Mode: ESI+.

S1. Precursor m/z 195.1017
Very strong, >60%: 163.0754 [C10H11O2+]
Medium, 5-25%: 135.0805 [C9H11O+]; 177.0910; 138.0662; 145.0648; 117.0702 [C9H9+]; 121.0650 [C8H9O+]
Weak, <5%: 107.0495 [C7H7O+]; 195.1021 [C11H15O3+ (precursor)]; 79.0548 [C6H7+]; 91.0547 [C7H7+]; 93.0704 [C7H9+]; 149.0960; 107.0859 [C8H11+]; 136.0474; 109.0651 [C7H9O+]; 95.0496 [C6H7O+]; 131.0856; 115.0545; 135.0443; 139.0752; 81.0340
Annotation: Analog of 2,6-Dimethoxy-4-methylphenol (COc1cc(C)cc(OC)c1O); mass difference +26.0157, +C2H2. That gives C11H14O3 ([M+H]+). Most simply C2H2 more (two carbons and a double bond), position undetermined. Treat the relationship as a lead only. Retention time: 6.6 min.

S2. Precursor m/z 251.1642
Very strong, >60%: 251.1639 [C15H23O3+ (precursor)]
Strong, 25-60%: 169.1223 [C10H17O2+]; 233.1535 [C15H21O2+]; 133.1013 [C10H13+]; 93.0704 [C7H9+]
Medium, 5-25%: 123.0807 [C8H11O+]; 111.0808 [C7H11O+]; 151.1120 [C10H15O+]; 175.1119 [C12H15O+]; 85.0654 [C5H9O+]; 215.1431 [C15H19O+]; 191.1434 [C13H19O+]; 105.0703 [C8H9+]; 125.0964 [C8H13O+]; 135.0805 [C9H11O+]; 107.0860 [C8H11+]; 99.0446 [C5H7O2+]; 109.0650 [C7H9O+]; 173.1327 [C13H17+]; 193.1226 [C12H17O2+]; 147.1171 [C11H15+]; 81.0707 [C6H9+]; 131.0858 [C10H11+]; 113.0602 [C6H9O2+]; 149.0966 [C10H13O+]; 157.1015 [C12H13+]; 95.0859 [C7H11+]; 145.1011 [C11H13+]; 173.0965 [C12H13O+]; 207.1380 [C13H19O2+]; 197.1323 [C15H17+]; 91.0547 [C7H7+]; 97.0652 [C6H9O+]; 121.1013 [C9H13+]; 163.1118 [C11H15O+]; 233.1170
Annotation: Ion formula C15H23O3+; adduct and structure open. Retention time: 6.6 min.

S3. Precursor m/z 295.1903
Very strong, >60%: 217.1587 [C15H21O+]; 245.1536 [C16H21O2+]; 199.1482 [C15H19+]; 119.0858 [C9H11+]
Strong, 25-60%: 81.0706 [C6H9+]; 95.0860 [C7H11+]; 133.1013 [C10H13+]; 263.1641 [C16H23O3+]; 157.1013 [C12H13+]; 131.0857 [C10H11+]; 147.0806 [C10H11O+]; 135.0806 [C9H11O+]; 93.0704 [C7H9+]; 191.1428 [C13H19O+]; 165.0912 [C10H13O2+]; 189.1637 [C14H21+]; 107.0859 [C8H11+]; 161.0960 [C11H13O+]; 277.1799 [C17H25O3+]; 91.0548 [C7H7+]; 163.0754 [C10H11O2+]; 143.0857 [C11H11+]; 227.1429 [C16H19O+]; 149.0961 [C10H13O+]; 83.0497 [C5H7O+]; 173.1325 [C13H17+]; 79.0548 [C6H7+]; 145.1013 [C11H13+]; 121.1014 [C9H13+]; 117.0702 [C9H9+]; 105.0705 [C8H9+]; 137.0960 [C9H13O+]
Medium, 5-25%: 219.1377 [C14H19O2+]; 129.0701 [C10H9+]; 295.1888 [C17H27O4+ (precursor)]; 175.1484 [C13H19+]
Annotation: Ion formula C17H27O4+; adduct and structure open. Retention time: 6.6 min.

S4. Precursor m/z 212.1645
Very strong, >60%: 212.1646 [C12H22NO2+ (precursor)]; 166.1591 [C11H20N+]
Strong, 25-60%: 149.1326 [C11H17+]; 83.0861 [C6H11+]
Medium, 5-25%: 93.0704 [C7H9+]; 81.0705 [C6H9+]; 107.0859 [C8H11+]; 167.1431 [C11H19O+]; 121.1014 [C9H13+]; 184.1696 [C11H22NO+]; 97.0653 [C6H9O+]; 95.0860 [C7H11+]; 111.0808 [C7H11O+]; 159.1169 [C12H15+]; 194.1539 [C12H20NO+]; 88.9532; 100.0761 [C5H10NO+]; 114.0917 [C6H12NO+]; 109.1015 [C8H13+]; 79.0549 [C6H7+]
Weak, <5%: 135.1168 [C10H15+]; 110.0968 [C7H12N+]; 97.1017 [C7H13+]; 177.1275 [C12H17O+]; 86.0606 [C4H8NO+]; 96.0813 [C6H10N+]; 123.1170 [C9H15+]; 147.9897; 128.1072 [C7H14NO+]; 125.1327 [C9H17+]; 125.0962; 85.0653; 124.1123; 195.1381; 133.1012; 91.0547
Annotation: Ion formula C12H22NO2+; adduct and structure open. Retention time: 6.6 min.

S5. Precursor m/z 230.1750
Very strong, >60%: 212.1645 [C12H22NO2+]
Strong, 25-60%: 166.1591 [C11H20N+]
Medium, 5-25%: 149.1326 [C11H17+]; 167.1431 [C11H19O+]; 83.0861 [C6H11+]; 194.1539 [C12H20NO+]; 184.1697 [C11H22NO+]; 93.0704 [C7H9+]
Weak, <5%: 81.0705 [C6H9+]; 107.0859 [C8H11+]; 121.1014; 111.0808; 159.1169; 95.0860; 97.0652; 177.1274; 213.1486; 109.1015; 100.0761; 114.0917; 135.1169; 195.1377; 79.0548; 97.1016
Annotation: C12H24NO3+; most likely C12H23NO3 as [M+H]+. No structure assigned. Class: Fatty Acyls. Retention time: 6.6 min.
Candidates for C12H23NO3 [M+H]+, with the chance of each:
12-amino-12-oxododecanoic acid, NC(=O)CCCCCCCCCCC(=O)O (in silico) 21%
something else 79%

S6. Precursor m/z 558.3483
Very strong, >60%: 215.1279 [C11H19O4+]
Medium, 5-25%: 259.1541 [C13H23O5+]; 89.0603 [C4H9O2+]; 303.1802 [C15H27O6+]; 523.3112 [C25H47O11+]; 133.0861 [C6H13O3+]; 347.2062
Weak, <5%: 125.0963 [C8H13O+]; 97.1017 [C7H13+]; 391.2329; 197.1173; 177.1122; 435.2594; 189.1129; 99.0446; 107.0861; 241.1437; 83.0863; 541.3207; 479.2864
Annotation: C25H52NO12+; most likely C25H48O12 as [M+NH4]+. No structure assigned. Retention time: 6.7 min.
Candidates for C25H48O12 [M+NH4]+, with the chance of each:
O=C(O)CCCCCCCC(=O)OCCOCCOCCOCCOCCOCCOCCOCCO (in silico) 13%
O=C(CCCCCCCC(=O)OCCOCCOCCOCCO)OCCOCCOCCOCCO (in silico) 9%
something else 78%

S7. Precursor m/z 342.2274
Very strong, >60%: 151.0754 [C9H11O2+]; 123.0807 [C8H11O+]
Strong, 25-60%: 109.0652 [C7H9O+]; 81.0705 [C6H9+]; 289.1802 [C18H25O3+]
Medium, 5-25%: 271.1690 [C18H23O2+]; 95.0860 [C7H11+]; 199.1118; 105.0703 [C8H9+]; 133.0652 [C9H9O+]; 147.0807 [C10H11O+]; 217.1221; 135.0805 [C9H11O+]; 233.1528; 215.1435 [C15H19O+]; 165.0914 [C10H13O2+]; 119.0860 [C9H11+]; 79.0549 [C6H7+]; 93.0703 [C7H9+]; 191.1067; 131.0856 [C10H11+]; 91.0546 [C7H7+]; 145.1015 [C11H13+]; 125.0964 [C8H13O+]; 117.0704 [C9H9+]; 251.1629; 171.1161; 187.1481 [C14H19+]; 141.0910 [C8H13O2+]; 121.1012 [C9H13+]; 173.0960 [C12H13O+]; 107.0857 [C8H11+]; 253.1583 [C18H21O+]; 307.1904 [C18H27O4+]; 197.1324 [C15H17+]; 107.0495 [C7H7O+]
Annotation: C18H32NO5+; most likely C18H28O5 as [M+NH4]+. No structure assigned. Retention time: 6.7 min.

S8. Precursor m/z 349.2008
Very strong, >60%: 109.0652 [C7H9O+]; 349.2001 [C20H29O5+ (precursor)]
Strong, 25-60%: 81.0705 [C6H9+]; 79.0549 [C6H7+]; 93.0705 [C7H9+]; 95.0497 [C6H7O+]; 131.0856 [C10H11+]; 313.1793; 147.0805 [C10H11O+]; 117.0703 [C9H9+]; 119.0860 [C9H11+]; 91.0548 [C7H7+]; 135.0805 [C9H11O+]; 161.0962 [C11H13O+]; 107.0494 [C7H7O+]; 105.0702 [C8H9+]; 107.0861 [C8H11+]; 331.1909 [C20H27O4+]; 149.0962 [C10H13O+]; 145.1011 [C11H13+]
Medium, 5-25%: 173.0965 [C12H13O+]; 159.0805 [C11H11O+]; 123.0809 [C8H11O+]; 169.1012 [C13H13+]; 143.0855 [C11H11+]; 121.0650 [C8H9O+]; 129.0704 [C10H9+]; 177.0913 [C11H13O2+]; 133.1014 [C10H13+]; 133.0650 [C9H9O+]; 151.0752 [C9H11O2+]; 121.1013 [C9H13+]; 229.1226 [C15H17O2+]; 161.0598 [C10H9O2+]; 185.0962 [C13H13O+]; 189.0913 [C12H13O2+]
Annotation: Ion formula C20H29O5+; adduct and structure open. Retention time: 6.7 min.

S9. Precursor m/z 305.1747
Very strong, >60%: 151.0755 [C9H11O2+]; 305.1745 [C18H25O4+ (precursor)]
Strong, 25-60%: 207.1381 [C13H19O2+]
Medium, 5-25%: 189.1275 [C13H17O+]; 190.1353 [C13H18O+•]; 123.0807 [C8H11O+]; 277.1798 [C17H25O3+]; 287.1640 [C18H23O3+]; 175.1120 [C12H15O+]
Weak, <5%: 249.1125 [C14H17O4+]; 208.1459; 161.0959; 221.1174; 135.0807; 259.1695; 193.1220; 149.0958; 119.0857; 81.0706; 147.0803; 219.1013; 109.0651; 97.0290; 269.1537; 122.0727; 189.0915; 133.1010; 159.0795; 159.1165; 125.0598; 133.0649; 131.0855; 255.1381; 199.1483; 177.0908; 121.0651
Annotation: Ion formula C18H25O4+; adduct and structure open. Retention time: 6.8 min.

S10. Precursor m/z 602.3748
Very strong, >60%: 215.1279 [C11H19O4+]
Medium, 5-25%: 89.0603 [C4H9O2+]; 259.1541 [C13H23O5+]; 303.1804 [C15H27O6+]; 133.0861 [C6H13O3+]; 125.0964 [C8H13O+]; 347.2066
Weak, <5%: 567.3380 [C27H51O12+]; 97.1016; 391.2331; 197.1177; 177.1124; 99.0445; 107.0861; 435.2596; 229.1549; 241.1428; 83.0863; 189.1126; 479.2849; 87.0447
Annotation: C27H56NO13+; most likely C27H52O13 as [M+NH4]+. No structure assigned. Retention time: 6.8 min.
Candidates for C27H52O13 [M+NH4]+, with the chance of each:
O=C(O)CCCCCCCC(=O)OCCOCCOCCOCCOCCOCCOCCOCCOCCO (in silico) 15%
O=C(CCCCCCCC(=O)OCCOCCOCCOCCOCCO)OCCOCCOCCOCCO (in silico) 7%
something else 78%

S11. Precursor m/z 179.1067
Very strong, >60%: 133.1013 [C10H13+]; 161.0961 [C11H13O+]; 91.0548 [C7H7+]
Strong, 25-60%: 179.1067 [C11H15O2+ (precursor)]; 119.0858 [C9H11+]; 105.0703 [C8H9+]
Medium, 5-25%: 143.0856 [C11H11+]; 151.1118 [C10H15O+]; 135.0805 [C9H11O+]; 117.0702 [C9H9+]; 95.0496 [C6H7O+]; 136.0464; 79.0549 [C6H7+]; 131.0856 [C10H11+]; 107.0859 [C8H11+]; 128.0622; 127.0412; 83.0497 [C5H7O+]; 145.0516; 97.0653 [C6H9O+]; 93.0704 [C7H9+]
Weak, <5%: 81.0705 [C6H9+]; 137.0962 [C9H13O+]; 123.0806 [C8H11O+]; 149.0961; 105.0338; 133.0651; 107.0494; 113.0600; 85.0653; 88.0181; 95.0858; 151.0762; 115.0545; 119.0492; 109.0650
Annotation: Ion formula C11H15O2+; adduct and structure open. Retention time: 6.8 min.

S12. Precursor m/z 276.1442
Very strong, >60%: 97.0653 [C6H9O+]
Strong, 25-60%: 157.0860 [C8H13O3+]
Medium, 5-25%: 115.0757 [C6H11O2+]; 253.0747; 79.0548 [C6H7+]; 235.0643; 139.0754 [C8H11O2+]; 271.0851
Weak, <5%: 183.0329; 197.0486; 199.0963; 81.0342; 201.0429
Annotation: C12H22NO6+; most likely C12H18O6 as [M+NH4]+. No structure assigned. Class: Carboxylic acids and derivatives. Retention time: 6.8 min.

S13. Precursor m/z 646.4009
Very strong, >60%: 215.1279 [C11H19O4+]
Medium, 5-25%: 89.0603 [C4H9O2+]; 259.1541 [C13H23O5+]; 303.1804 [C15H27O6+]; 133.0860 [C6H13O3+]; 125.0962 [C8H13O+]; 347.2068 [C17H31O7+]
Weak, <5%: 611.3620; 97.1015 [C7H13+]; 177.1116; 99.0445; 241.1430; 87.0446; 391.2319; 197.1179; 189.1123; 107.0859; 135.0805; 435.2589; 646.4005 [C29H60NO14+ (precursor)]; 479.2861; 523.3114; 83.0863; 79.0548
Annotation: C29H60NO14+; most likely C29H56O14 as [M+NH4]+. No structure assigned. Retention time: 6.9 min.
Candidates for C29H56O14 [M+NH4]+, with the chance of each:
O=C(O)CCCCCCCC(=O)OCCOCCOCCOCCOCCOCCOCCOCCOCCOCCO (in silico) 16%
something else 84%

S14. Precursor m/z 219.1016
Very strong, >60%: 123.0443 [C7H7O2+]; 219.1016 [C13H15O3+ (precursor)]
Strong, 25-60%: 177.0910 [C11H13O2+]
Medium, 5-25%: 81.0341 [C5H5O+]; 159.0805 [C11H11O+]; 125.0599 [C7H9O2+]; 131.0858 [C10H11+]; 95.0496 [C6H7O+]; 149.0963 [C10H13O+]; 137.0236 [C7H5O3+]; 175.0752 [C11H11O2+]; 201.0908 [C13H13O2+]; 145.1012 [C11H13+]; 137.0962 [C9H13O+]; 173.0957 [C12H13O+]
Weak, <5%: 105.0701 [C8H9+]; 159.1169; 117.0701 [C9H9+]; 91.0548 [C7H7+]; 81.0706 [C6H9+]; 93.0705 [C7H9+]; 133.0648 [C9H9O+]; 109.0653; 187.1120; 135.0804; 79.0548; 191.1066; 111.0443; 119.0857; 121.1014; 147.0804; 133.1011; 203.1433; 107.0493; 145.0650; 107.0859
Annotation: Ion formula C13H15O3+; adduct and structure open. Retention time: 6.9 min.

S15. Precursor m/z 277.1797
Very strong, >60%: 97.0652 [C6H9O+]; 98.0686; 149.0961 [C10H13O+]; 109.0651 [C7H9O+]
Strong, 25-60%: 277.1805 [C17H25O3+ (precursor)]; 205.1223 [C13H17O2+]; 157.0498; 223.1325 [C13H19O3+]; 131.0857 [C10H11+]; 123.0806 [C8H11O+]
Medium, 5-25%: 107.0858 [C8H11+]; 81.0705 [C6H9+]; 133.0649 [C9H9O+]; 105.0704 [C8H9+]; 151.0755 [C9H11O2+]; 245.1530; 121.1015 [C9H13+]; 161.0958 [C11H13O+]; 79.0550 [C6H7+]; 93.0702 [C7H9+]; 139.0753 [C8H11O2+]; 167.1063 [C10H15O2+]; 199.1479 [C15H19+]; 133.1010 [C10H13+]; 159.1165 [C12H15+]; 157.1007 [C12H13+]; 145.1010 [C11H13+]; 163.1117 [C11H15O+]; 147.0805 [C10H11O+]; 143.0855 [C11H11+]; 119.0862 [C9H11+]; 95.0863 [C7H11+]; 117.0704 [C9H9+]; 217.1593 [C15H21O+]; 129.0704 [C10H9+]; 187.1126 [C13H15O+]
Annotation: Ion formula C17H25O3+; adduct and structure open. Retention time: 6.9 min.

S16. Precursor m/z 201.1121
Very strong, >60%: 127.0755 [C7H11O2+]; 141.0910 [C8H13O2+]
Strong, 25-60%: 201.1120 [C10H17O4+ (precursor)]; 81.0704 [C6H9+]; 159.1015 [C8H15O3+]; 99.0809 [C6H11O+]
Medium, 5-25%: 85.0653 [C5H9O+]; 109.0651 [C7H9O+]; 83.0861 [C6H11+]; 113.0600 [C6H9O2+]
Weak, <5%: 79.0548 [C6H7+]; 95.0858; 113.0965; 123.0806; 137.0596; 145.0863; 128.9505; 81.0340; 119.0857; 109.1014; 97.0654; 165.0914; 149.0542
Annotation: Ion formula C10H17O4+; adduct and structure open. Retention time: 6.9 min.

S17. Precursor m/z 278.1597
Very strong, >60%: 201.1121 [C10H17O4+]
Strong, 25-60%: 127.0755 [C7H11O2+]
Medium, 5-25%: 141.0910 [C8H13O2+]; 159.1015 [C8H15O3+]
Weak, <5%: 99.0809; 81.0705; 85.0653; 109.0651; 83.0861
Annotation: Ion formula C12H24NO6+; adduct and structure open. Retention time: 6.9 min.

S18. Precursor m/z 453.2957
Very strong, >60%: 294.2064 [C17H28NO3+]
Strong, 25-60%: 453.2965 [C24H41N2O6+ (precursor)]
Medium, 5-25%: 86.0970 [C5H12N+]; 276.1957 [C17H26NO2+]; 245.1860 [C12H25N2O3+]; 149.0963 [C10H13O+]
Weak, <5%: 131.0856 [C10H11+]; 190.1228; 173.0960; 145.1013; 98.0967; 93.0704; 417.1888; 121.1015; 191.1071; 407.2905; 135.1167; 105.0698; 304.1916; 95.0491; 135.0798; 100.1121; 107.0490; 163.1114; 107.0856; 119.0852; 133.0643; 91.0543
Annotation: Tentative composition C24H41N2O6+. Retention time: 7.0 min.

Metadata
Source: Pseudo-nitzschia australis
Mass spectrometer: Q Exactive
Extract: 20% methanol
Method: Q Exactive, positive mode, top5 DDA
Material: cell extract
Study: Pseudonitzschia Cell Extracts 191228
